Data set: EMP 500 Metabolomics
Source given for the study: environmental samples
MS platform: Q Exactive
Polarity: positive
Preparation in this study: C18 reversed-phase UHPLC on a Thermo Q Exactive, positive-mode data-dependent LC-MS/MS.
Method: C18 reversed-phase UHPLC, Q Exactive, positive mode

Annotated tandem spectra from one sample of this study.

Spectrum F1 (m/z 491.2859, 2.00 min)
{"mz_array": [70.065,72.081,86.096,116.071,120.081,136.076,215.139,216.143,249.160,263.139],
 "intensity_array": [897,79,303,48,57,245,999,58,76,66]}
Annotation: Ion formula C25H39N4O6+; adduct and structure open. (p = 0.91).
Assigned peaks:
  70.065 C4H8N+
  72.081 C4H10N+
  86.096 C5H12N+
  116.071 C5H10NO2+
  120.081 C8H10N+
  136.076 C8H10NO+
  215.139 C10H19N2O3+
  249.160 C14H21N2O2+
  263.139 C14H19N2O3+

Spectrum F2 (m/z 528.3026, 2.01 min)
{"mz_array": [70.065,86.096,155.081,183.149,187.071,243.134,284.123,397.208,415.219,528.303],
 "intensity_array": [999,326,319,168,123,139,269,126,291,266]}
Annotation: Ion C24H42N5O8+, likely [M+H]+ of C24H41N5O8; structure open. (p = 0.97).
Assigned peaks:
  70.065 C4H8N+
  86.096 C5H12N+
  155.081 C7H11N2O2+
  183.149 C10H19N2O+
  187.071 C7H11N2O4+
  243.134 C11H19N2O4+
  284.123 C12H18N3O5+
  397.208 C18H29N4O6+
  415.219 C18H31N4O7+
  528.303 precursor

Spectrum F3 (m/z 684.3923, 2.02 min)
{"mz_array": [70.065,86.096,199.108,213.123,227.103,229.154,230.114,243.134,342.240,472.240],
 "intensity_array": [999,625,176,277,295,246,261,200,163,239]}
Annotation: Ion C31H54N7O10+, likely [M+H]+ of C31H53N7O10; structure open. Likely class: Carboxylic acids and derivatives. (p = 0.91).
Assigned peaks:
  70.065 C4H8N+
  86.096 C5H12N+
  199.108 C9H15N2O3+
  213.123 C10H17N2O3+
  227.103 C10H15N2O4+
  229.154 C11H21N2O3+
  230.114 C9H16N3O4+
  243.134 C11H19N2O4+
  472.240 C20H34N5O8+

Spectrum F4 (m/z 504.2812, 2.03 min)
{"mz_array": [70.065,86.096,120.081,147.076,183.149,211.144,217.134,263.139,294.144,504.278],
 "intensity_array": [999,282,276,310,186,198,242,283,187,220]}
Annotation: Ion C25H38N5O6+, likely [M+H]+ of C25H37N5O6; structure open. Likely class: Polypeptides. (p = 0.97).
Ranked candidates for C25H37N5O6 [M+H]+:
  CC(C)CC(N)C(=O)N1CCCC1C(=O)NC(Cc1ccccc1)C(=O)NC(CCC(N)=O)C(=O)O (in silico) 17%
  CCC(C)C(N)C(=O)N1CCCC1C(=O)NC(Cc1ccccc1)C(=O)NC(CCC(N)=O)C(=O)O (in silico) 4%
  other 79%
Assigned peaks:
  70.065 C4H8N+
  86.096 C5H12N+
  120.081 C8H10N+
  147.076 C5H11N2O3+
  183.149 C10H19N2O+
  211.144 C11H19N2O2+
  217.134 C13H17N2O+
  263.139 C14H19N2O3+
  294.144 C14H20N3O4+
  504.278 precursor

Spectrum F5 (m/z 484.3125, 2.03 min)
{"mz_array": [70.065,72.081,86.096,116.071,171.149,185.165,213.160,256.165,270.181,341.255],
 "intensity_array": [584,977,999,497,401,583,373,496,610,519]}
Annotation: Ion C23H42N5O6+, likely [M+H]+ of C23H41N5O6; structure open. (p = 0.99).
Ranked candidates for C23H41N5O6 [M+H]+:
  CCC(C)C(NC(=O)C(N)C(C)C)C(=O)NCC(=O)NC(C(=O)N1CCCC1C(=O)O)C(C)C (in silico) 6%
  CCC(C)C(N)C(=O)NC(C(=O)NCC(=O)NC(C(=O)N1CCCC1C(=O)O)C(C)C)C(C)C (in silico) 6%
  other 88%
Assigned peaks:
  70.065 C4H8N+
  72.081 C4H10N+
  86.096 C5H12N+
  116.071 C5H10NO2+
  171.149 C9H19N2O+
  185.165 C10H21N2O+
  213.160 C11H21N2O2+
  256.165 C12H22N3O3+
  270.181 C13H24N3O3+
  341.255 C17H33N4O3+

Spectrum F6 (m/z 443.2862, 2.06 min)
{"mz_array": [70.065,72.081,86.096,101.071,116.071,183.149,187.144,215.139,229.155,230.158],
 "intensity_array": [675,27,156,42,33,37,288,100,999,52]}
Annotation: Ion C21H39N4O6+, likely [M+H]+ of C21H38N4O6; structure open. (p = 0.99).
Assigned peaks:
  70.065 C4H8N+
  86.096 C5H12N+
  101.071 C4H9N2O+
  187.144 C9H19N2O2+
  215.139 C10H19N2O3+
  229.155 C11H21N2O3+

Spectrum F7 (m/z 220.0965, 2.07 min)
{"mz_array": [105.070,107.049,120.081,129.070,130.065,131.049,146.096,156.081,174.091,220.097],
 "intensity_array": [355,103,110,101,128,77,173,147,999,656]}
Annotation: Ion formula C12H14NO3+; adduct and structure open. Likely class: Carboxylic acids and derivatives. (p = 0.99).
Assigned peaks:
  105.070 C8H9+
  107.049 C7H7O+
  120.081 C8H10N+
  129.070 C10H9+ (loss of C2H5NO3)
  130.065 C9H8N+ (loss of C3H6O3)
  131.049 C9H7O+ (loss of C3H7NO2)
  146.096 C10H12N+ (loss of C2H2O3)
  156.081 C11H10N+ (loss of CH2O2 + H2O)
  174.091 C11H12NO+ (loss of CH2O2)
  220.097 precursor

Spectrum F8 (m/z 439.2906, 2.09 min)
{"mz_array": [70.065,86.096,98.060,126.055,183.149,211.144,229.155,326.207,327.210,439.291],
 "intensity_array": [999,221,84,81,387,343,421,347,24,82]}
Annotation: Ion C22H39N4O5+, likely [M+H]+ of C22H38N4O5; structure open. Likely class: Polypeptides. (p = 1.00).
Ranked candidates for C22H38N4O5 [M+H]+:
  CC(C)CC(N)C(=O)N1CCCC1C(=O)N1CCCC1C(=O)NC(CC(C)C)C(=O)O 4%
  CCC(C)C(NC(=O)C1CCCN1C(=O)C1CCCN1C(=O)C(N)CC(C)C)C(=O)O (in silico) 4%
  CCC(C)C(N)C(=O)N1CCCC1C(=O)N1CCCC1C(=O)NC(C(=O)O)C(C)CC (in silico) 3%
  CCC(C)C(N)C(=O)N1CCCC1C(=O)N1CCCC1C(=O)NC(CC(C)C)C(=O)O (in silico) 3%
  other 86%
Assigned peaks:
  70.065 C4H8N+
  86.096 C5H12N+
  98.060 C5H8NO+
  126.055 C6H8NO2+
  183.149 C10H19N2O+
  211.144 C11H19N2O2+
  229.155 C11H21N2O3+
  326.207 C16H28N3O4+
  439.291 precursor

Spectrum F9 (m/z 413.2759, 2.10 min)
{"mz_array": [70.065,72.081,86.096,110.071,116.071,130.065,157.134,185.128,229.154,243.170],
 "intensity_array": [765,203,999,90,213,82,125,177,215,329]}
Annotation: Ion C20H37N4O5+, likely [M+H]+ of C20H36N4O5; structure open. Likely class: Polypeptides. (p = 0.96).
Assigned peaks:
  70.065 C4H8N+
  72.081 C4H10N+
  86.096 C5H12N+
  110.071 C5H8N3+
  116.071 C5H10NO2+
  130.065 C9H8N+
  157.134 C8H17N2O+
  185.128 C9H17N2O2+
  229.154 C11H21N2O3+
  243.170 C12H23N2O3+

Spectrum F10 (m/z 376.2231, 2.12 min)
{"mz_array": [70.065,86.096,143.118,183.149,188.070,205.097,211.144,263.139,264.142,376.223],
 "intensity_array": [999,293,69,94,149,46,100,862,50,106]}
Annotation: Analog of H-Ile-Pro-OH (CCC(C)C(N)C(=O)N1CCCC1C(=O)O); mass difference +147.0684, +C9H9NO. Ion C20H30N3O4+, neutral C20H29N3O4. The link is tentative.
Assigned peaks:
  70.065 C4H8N+
  86.096 C5H12N+
  263.139 C14H19N2O3+
  376.223 precursor

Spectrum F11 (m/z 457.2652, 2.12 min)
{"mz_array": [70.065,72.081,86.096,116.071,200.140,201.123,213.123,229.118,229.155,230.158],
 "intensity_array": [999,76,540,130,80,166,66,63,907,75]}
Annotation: Ion C21H37N4O7+, likely [M+H]+ of C21H36N4O7; structure open. Likely class: Polypeptides. (p = 0.96).
Assigned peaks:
  70.065 C4H8N+
  72.081 C4H10N+
  86.096 C5H12N+
  116.071 C5H10NO2+
  200.140 C9H18N3O2+
  201.123 C9H17N2O3+
  213.123 C10H17N2O3+
  229.118 C10H17N2O4+
  229.155 C11H21N2O3+

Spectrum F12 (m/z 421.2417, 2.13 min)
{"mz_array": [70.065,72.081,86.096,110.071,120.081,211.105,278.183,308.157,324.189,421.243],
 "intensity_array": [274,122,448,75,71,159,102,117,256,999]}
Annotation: Ion C19H34N4NaO5+, likely [M+Na]+ of C19H34N4O5; structure open. (p = 0.93).
Ranked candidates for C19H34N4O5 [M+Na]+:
  Ile-Gly-Leu-Pro, CCC(C)C(N)C(=O)NCC(=O)NC(CC(C)C)C(=O)N1CCCC1C(=O)O 7%
  CCC(C)C(N)C(=O)NCC(=O)NC(C(=O)N1CCCC1C(=O)O)C(C)CC (in silico) 6%
  CCC(C)C(NC(=O)CNC(=O)C(N)CC(C)C)C(=O)N1CCCC1C(=O)O (in silico) 3%
  other 84%
Assigned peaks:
  70.065 C4H8N+
  72.081 C4H10N+
  86.096 C5H12N+
  110.071 C5H8N3+
  120.081 C8H10N+
  211.105 C8H16N2NaO3+
  278.183 C13H25N3NaO2+
  308.157 C13H23N3NaO4+
  324.189 C14H27N3NaO4+ (loss of C5H7NO)
  421.243 precursor
